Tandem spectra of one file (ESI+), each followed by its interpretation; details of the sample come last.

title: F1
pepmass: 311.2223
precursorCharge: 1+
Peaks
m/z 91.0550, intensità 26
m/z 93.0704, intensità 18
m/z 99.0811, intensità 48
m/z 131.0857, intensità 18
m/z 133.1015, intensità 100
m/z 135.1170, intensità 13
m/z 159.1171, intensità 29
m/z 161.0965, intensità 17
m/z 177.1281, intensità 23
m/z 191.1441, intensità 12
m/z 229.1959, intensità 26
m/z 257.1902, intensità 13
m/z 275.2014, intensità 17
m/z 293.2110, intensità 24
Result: Ion formula C18H31O4+; adduct and structure open. Confidence 1.00. Observed at 5.4 min.
Fragment ions: 91.0550 C7H7+; 93.0704 C7H9+; 99.0811 C6H11O+; 131.0857 C10H11+; 133.1015 C10H13+; 135.1170 C10H15+; 159.1171 C12H15+; 161.0965 C11H13O+; 177.1281 C12H17O+; 191.1441 C13H19O+; 229.1959 C17H25+ loss of CH6O4; 275.2014 C18H27O2+ loss of 2 H2O

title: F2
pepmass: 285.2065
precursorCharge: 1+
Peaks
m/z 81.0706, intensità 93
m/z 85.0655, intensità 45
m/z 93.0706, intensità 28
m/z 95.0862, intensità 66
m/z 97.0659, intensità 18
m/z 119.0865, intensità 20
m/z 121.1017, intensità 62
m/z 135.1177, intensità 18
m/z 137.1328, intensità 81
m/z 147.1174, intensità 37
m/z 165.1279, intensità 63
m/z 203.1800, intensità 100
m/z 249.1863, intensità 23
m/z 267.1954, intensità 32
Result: Ion formula C16H29O4+; adduct and structure open. Confidence 0.98. Observed at 4.9 min.
Fragment ions: 81.0706 C6H9+; 85.0655 C5H9O+; 93.0706 C7H9+; 95.0862 C7H11+; 97.0659 C6H9O+; 119.0865 C9H11+; 121.1017 C9H13+; 135.1177 C10H15+; 137.1328 C10H17+; 147.1174 C11H15+; 165.1279 C11H17O+; 203.1800 C15H23+ loss of CH6O4; 249.1863 C16H25O2+ loss of 2 H2O

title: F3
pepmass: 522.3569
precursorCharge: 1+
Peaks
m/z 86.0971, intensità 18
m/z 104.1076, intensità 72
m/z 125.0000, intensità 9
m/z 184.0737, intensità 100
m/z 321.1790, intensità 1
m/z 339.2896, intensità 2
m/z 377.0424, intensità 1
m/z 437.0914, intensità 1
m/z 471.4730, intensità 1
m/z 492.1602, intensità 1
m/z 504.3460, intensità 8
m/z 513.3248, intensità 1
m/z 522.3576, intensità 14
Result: [M+H]+ of LPC 18:1, C26H52NO7P (rule-based lipid annotation). The chain is known only by its carbons and double bonds. Observed at 6.1 min.
Fragment ions: 86.0971 C5H12N+; 104.1076 C5H14NO+; 125.0000 C2H6O4P+; 184.0737 C5H15NO4P+; 504.3460 C26H51NO6P+ loss of H2O; 522.3576 precursor

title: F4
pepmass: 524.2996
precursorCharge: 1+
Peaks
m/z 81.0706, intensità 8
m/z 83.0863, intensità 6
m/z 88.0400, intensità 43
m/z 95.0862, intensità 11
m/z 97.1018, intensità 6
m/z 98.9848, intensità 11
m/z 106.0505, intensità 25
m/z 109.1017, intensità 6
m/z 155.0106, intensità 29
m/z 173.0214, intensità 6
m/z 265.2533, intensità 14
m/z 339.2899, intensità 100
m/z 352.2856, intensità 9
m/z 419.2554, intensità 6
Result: Tentative: LPS 18:1 (C24H46NO9P, [M+H]+). Observed at 8.3 min.
Fragment ions: 81.0706 C6H9+; 88.0400 C3H6NO2+; 98.9848 H4O4P+; 106.0505 C3H8NO3+; 109.1017 C8H13+; 155.0106 C3H8O5P+; 173.0214 C3H10O6P+; 265.2533 C18H33O+; 339.2899 C21H39O3+; 352.2856 C21H38NO3+

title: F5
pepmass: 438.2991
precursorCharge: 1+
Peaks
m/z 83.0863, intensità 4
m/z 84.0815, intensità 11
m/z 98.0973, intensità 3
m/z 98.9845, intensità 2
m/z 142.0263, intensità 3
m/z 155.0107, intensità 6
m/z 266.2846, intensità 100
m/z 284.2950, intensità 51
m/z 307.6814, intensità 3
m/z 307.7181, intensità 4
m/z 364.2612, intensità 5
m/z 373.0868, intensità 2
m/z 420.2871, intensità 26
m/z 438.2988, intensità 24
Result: Lipid LPE O-16:1 (C21H44NO6P, [M+H]+); chains and positions are not fixed. Confidence 0.92. Observed at 6.0 min.
Fragment ions: 83.0863 C6H11+; 84.0815 C5H10N+; 155.0107 C3H8O5P+; 266.2846 C18H36N+; 438.2988 precursor

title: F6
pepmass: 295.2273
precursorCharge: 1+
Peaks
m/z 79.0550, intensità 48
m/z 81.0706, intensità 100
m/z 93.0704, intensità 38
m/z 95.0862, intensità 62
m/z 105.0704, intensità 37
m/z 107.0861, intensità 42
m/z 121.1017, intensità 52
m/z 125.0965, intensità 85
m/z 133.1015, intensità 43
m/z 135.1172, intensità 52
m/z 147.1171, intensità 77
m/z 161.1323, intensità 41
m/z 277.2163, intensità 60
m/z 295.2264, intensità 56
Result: Tentative: FA 18:3;O (C18H30O3, [M+H]+). Only the carbons, unsaturation and extra oxygens of the chain are known. Observed at 5.0 min.
Fragment ions: 79.0550 C6H7+; 81.0706 C6H9+; 93.0704 C7H9+; 95.0862 C7H11+; 105.0704 C8H9+; 107.0861 C8H11+; 121.1017 C9H13+; 125.0965 C8H13O+; 133.1015 C10H13+; 135.1172 C10H15+; 147.1171 C11H15+; 161.1323 C12H17+; 295.2264 precursor

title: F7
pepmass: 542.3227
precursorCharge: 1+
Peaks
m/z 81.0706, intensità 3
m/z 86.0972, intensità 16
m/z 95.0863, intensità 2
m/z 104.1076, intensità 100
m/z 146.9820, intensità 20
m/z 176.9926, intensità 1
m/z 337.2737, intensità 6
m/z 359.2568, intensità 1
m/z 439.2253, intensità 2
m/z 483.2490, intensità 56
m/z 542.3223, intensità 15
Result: Ion C26H50NNaO7P+, likely [M+Na]+ of C26H50NO7P; structure open. Confidence 0.99. Observed at 5.5 min.
Fragment ions: 86.0972 C5H12N+; 104.1076 C5H14NO+; 146.9820 C2H5NaO4P+; 337.2737 C19H38NaO3+; 542.3223 precursor

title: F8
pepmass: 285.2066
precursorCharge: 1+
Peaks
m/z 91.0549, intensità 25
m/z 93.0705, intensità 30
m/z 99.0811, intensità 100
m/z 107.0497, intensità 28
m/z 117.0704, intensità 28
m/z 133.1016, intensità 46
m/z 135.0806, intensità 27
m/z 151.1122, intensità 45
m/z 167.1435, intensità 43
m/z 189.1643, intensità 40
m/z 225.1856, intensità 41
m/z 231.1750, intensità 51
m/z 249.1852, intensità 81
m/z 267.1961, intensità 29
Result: Ion formula C16H29O4+; adduct and structure open. Confidence 0.99. Observed at 4.9 min.
Fragment ions: 91.0549 C7H7+; 93.0705 C7H9+; 99.0811 C6H11O+; 107.0497 C7H7O+; 117.0704 C9H9+; 133.1016 C10H13+; 135.0806 C9H11O+; 151.1122 C10H15O+; 167.1435 C11H19O+; 189.1643 C14H21+ loss of C2H8O4; 225.1856 C14H25O2+ loss of C2H4O2; 231.1750 C16H23O+ loss of 3 H2O; 249.1852 C16H25O2+ loss of 2 H2O; 267.1961 C16H27O3+ loss of H2O

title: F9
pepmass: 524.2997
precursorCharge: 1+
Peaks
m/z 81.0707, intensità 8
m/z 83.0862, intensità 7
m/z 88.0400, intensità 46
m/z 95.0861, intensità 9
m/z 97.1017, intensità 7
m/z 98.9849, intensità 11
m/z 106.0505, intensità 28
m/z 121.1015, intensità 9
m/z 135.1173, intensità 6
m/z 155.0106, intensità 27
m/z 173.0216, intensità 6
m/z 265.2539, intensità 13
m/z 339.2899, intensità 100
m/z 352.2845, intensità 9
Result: [M+H]+ of C24H46NO9P. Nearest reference: LPS 18:1; the fit is partial. Observed at 8.1 min.
Fragment ions: 81.0707 C6H9+; 88.0400 C3H6NO2+; 98.9849 H4O4P+; 106.0505 C3H8NO3+; 121.1015 C9H13+; 155.0106 C3H8O5P+; 173.0216 C3H10O6P+; 265.2539 C18H33O+; 339.2899 C21H39O3+

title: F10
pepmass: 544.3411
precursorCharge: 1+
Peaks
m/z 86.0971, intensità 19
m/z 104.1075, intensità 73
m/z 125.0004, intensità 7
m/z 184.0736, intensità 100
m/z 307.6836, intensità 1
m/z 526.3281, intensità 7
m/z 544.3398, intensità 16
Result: LPC 20:4, C28H50NO7P, [M+H]+; lysophosphatidylcholine by its class-specific fragments. Double-bond position and branching are not determined. Observed at 5.6 min.
Fragment ions: 86.0971 C5H12N+; 104.1075 C5H14NO+; 125.0004 C2H6O4P+; 184.0736 C5H15NO4P+; 544.3398 precursor

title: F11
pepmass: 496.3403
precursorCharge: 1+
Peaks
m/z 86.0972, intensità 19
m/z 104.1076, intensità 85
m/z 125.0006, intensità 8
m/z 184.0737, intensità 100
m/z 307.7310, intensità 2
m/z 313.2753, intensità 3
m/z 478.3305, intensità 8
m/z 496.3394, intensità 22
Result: Lipid: LPC 16:0 (C24H50NO7P, [M+H]+). Observed at 5.8 min.
Fragment ions: 86.0972 C5H12N+; 104.1076 C5H14NO+; 125.0006 C2H6O4P+; 184.0737 C5H15NO4P+; 478.3305 C24H49NO6P+ loss of H2O; 496.3394 precursor

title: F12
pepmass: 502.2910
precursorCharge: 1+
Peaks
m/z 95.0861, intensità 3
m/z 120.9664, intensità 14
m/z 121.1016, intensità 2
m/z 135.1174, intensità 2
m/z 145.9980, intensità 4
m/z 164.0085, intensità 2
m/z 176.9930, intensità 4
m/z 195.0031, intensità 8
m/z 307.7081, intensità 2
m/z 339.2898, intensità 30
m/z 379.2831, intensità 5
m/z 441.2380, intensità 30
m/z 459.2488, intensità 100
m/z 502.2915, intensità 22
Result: C23H46NO7P, seen as [M+Na]+: LPE 18:1. Observed at 5.9 min.
Fragment ions: 145.9980 C2H6NNaO3P+; 164.0085 C2H8NNaO4P+; 176.9930 C3H7NaO5P+; 195.0031 C3H9NaO6P+; 339.2898 C19H40NaO3+; 379.2831 C21H40NaO4+; 502.2915 precursor

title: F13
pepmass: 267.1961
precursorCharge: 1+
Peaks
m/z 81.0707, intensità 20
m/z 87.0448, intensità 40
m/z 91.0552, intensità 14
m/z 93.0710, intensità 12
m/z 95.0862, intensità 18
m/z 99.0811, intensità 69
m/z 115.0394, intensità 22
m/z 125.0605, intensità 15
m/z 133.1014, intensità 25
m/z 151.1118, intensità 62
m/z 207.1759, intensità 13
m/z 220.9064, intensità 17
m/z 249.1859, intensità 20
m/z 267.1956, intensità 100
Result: Ion formula C16H27O3+; adduct and structure open. Confidence 0.99. Observed at 5.1 min.
Fragment ions: 81.0707 C6H9+; 87.0448 C4H7O2+; 91.0552 C7H7+; 93.0710 C7H9+; 95.0862 C7H11+; 99.0811 C6H11O+; 115.0394 C5H7O3+; 125.0605 C7H9O2+; 133.1014 C10H13+; 151.1118 C10H15O+; 207.1759 C14H23O+ loss of C2H4O2; 249.1859 C16H25O2+ loss of H2O; 267.1956 precursor

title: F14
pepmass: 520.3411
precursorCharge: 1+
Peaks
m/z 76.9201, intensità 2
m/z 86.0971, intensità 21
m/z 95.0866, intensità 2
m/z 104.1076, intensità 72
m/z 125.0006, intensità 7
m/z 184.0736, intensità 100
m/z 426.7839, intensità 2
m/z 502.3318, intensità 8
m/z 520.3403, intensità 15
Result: Fragments are those of a lysophosphatidylcholine. Mass fits LPC 18:2, C26H50NO7P, as [M+H]+. Observed at 5.6 min.
Fragment ions: 86.0971 C5H12N+; 104.1076 C5H14NO+; 125.0006 C2H6O4P+; 184.0736 C5H15NO4P+; 502.3318 C26H49NO6P+ loss of H2O; 520.3403 precursor

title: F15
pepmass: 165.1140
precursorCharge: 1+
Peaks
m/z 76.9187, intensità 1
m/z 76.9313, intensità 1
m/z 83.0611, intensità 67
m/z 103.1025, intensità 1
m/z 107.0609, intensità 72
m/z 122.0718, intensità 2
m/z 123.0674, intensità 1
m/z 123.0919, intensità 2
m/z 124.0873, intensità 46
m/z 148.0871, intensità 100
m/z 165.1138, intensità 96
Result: Ion formula C8H13N4+; adduct and structure open. Confidence 1.00. Observed at 8.9 min.
Fragment ions: 83.0611 C4H7N2+ loss of C4H6N2; 107.0609 C6H7N2+ loss of C2H6N2; 124.0873 C6H10N3+ loss of C2H3N; 148.0871 C8H10N3+ loss of NH3; 165.1138 precursor

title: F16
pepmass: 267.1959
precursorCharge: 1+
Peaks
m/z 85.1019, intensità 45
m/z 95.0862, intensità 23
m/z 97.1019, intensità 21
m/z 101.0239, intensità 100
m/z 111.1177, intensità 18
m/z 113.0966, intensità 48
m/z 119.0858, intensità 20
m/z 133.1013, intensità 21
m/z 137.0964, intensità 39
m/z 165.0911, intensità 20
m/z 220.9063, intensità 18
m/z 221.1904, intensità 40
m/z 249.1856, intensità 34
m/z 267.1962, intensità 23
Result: Ion formula C16H27O3+; adduct and structure open. Confidence 0.99. Observed at 5.3 min.
Fragment ions: 85.1019 C6H13+; 95.0862 C7H11+; 97.1019 C7H13+; 101.0239 C4H5O3+; 111.1177 C8H15+; 113.0966 C7H13O+; 119.0858 C9H11+; 133.1013 C10H13+; 137.0964 C9H13O+; 165.0911 C10H13O2+; 221.1904 C15H25O+ loss of CH2O2; 249.1856 C16H25O2+ loss of H2O; 267.1962 precursor

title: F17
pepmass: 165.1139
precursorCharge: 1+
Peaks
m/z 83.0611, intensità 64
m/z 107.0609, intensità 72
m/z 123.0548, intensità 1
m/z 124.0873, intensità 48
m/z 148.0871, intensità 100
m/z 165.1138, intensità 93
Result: Ion formula C8H13N4+; adduct and structure open. Confidence 1.00. Observed at 8.8 min.
Fragment ions: 83.0611 C4H7N2+ loss of C4H6N2; 107.0609 C6H7N2+ loss of C2H6N2; 124.0873 C6H10N3+ loss of C2H3N; 148.0871 C8H10N3+ loss of NH3; 165.1138 precursor

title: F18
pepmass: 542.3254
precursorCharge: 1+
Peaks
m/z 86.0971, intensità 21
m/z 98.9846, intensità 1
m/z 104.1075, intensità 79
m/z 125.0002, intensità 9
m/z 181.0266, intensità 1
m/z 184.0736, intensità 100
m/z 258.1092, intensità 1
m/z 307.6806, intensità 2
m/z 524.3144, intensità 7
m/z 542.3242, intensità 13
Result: [M+H]+ of LPC 20:5, C28H48NO7P (rule-based lipid annotation). Observed at 5.3 min.
Fragment ions: 86.0971 C5H12N+; 104.1075 C5H14NO+; 125.0002 C2H6O4P+; 184.0736 C5H15NO4P+; 542.3242 precursor

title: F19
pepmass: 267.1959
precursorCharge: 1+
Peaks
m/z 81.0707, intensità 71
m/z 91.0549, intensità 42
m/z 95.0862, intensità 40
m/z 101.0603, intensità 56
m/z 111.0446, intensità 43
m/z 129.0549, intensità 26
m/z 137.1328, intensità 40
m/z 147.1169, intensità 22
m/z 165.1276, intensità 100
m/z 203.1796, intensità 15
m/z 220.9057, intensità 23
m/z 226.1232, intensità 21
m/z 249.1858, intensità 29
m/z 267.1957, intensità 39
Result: Ion formula C16H27O3+; adduct and structure open. Confidence 0.99. Observed at 5.0 min.
Fragment ions: 81.0707 C6H9+; 91.0549 C7H7+; 95.0862 C7H11+; 101.0603 C5H9O2+; 111.0446 C6H7O2+; 129.0549 C6H9O3+; 137.1328 C10H17+; 147.1169 C11H15+; 165.1276 C11H17O+; 203.1796 C15H23+ loss of CH2O2 + H2O; 249.1858 C16H25O2+ loss of H2O; 267.1957 precursor

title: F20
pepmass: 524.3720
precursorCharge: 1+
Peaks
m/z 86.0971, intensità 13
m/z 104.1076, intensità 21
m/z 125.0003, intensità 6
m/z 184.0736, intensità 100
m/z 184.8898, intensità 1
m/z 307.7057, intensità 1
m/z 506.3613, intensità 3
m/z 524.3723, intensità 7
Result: Fragments are those of a lysophosphatidylcholine. Mass fits LPC 18:0, C26H54NO7P, as [M+H]+. Observed at 6.4 min.
Fragment ions: 86.0971 C5H12N+; 104.1076 C5H14NO+; 125.0003 C2H6O4P+; 184.0736 C5H15NO4P+; 524.3723 precursor

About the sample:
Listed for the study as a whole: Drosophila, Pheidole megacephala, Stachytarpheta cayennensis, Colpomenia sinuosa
MS platform: Q Exactive
Method: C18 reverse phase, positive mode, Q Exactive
Material: insect
Latitude and longitude as deposited: 21.63 N, 158.05 E
Extract: methanol-water (4:1)
Dataset: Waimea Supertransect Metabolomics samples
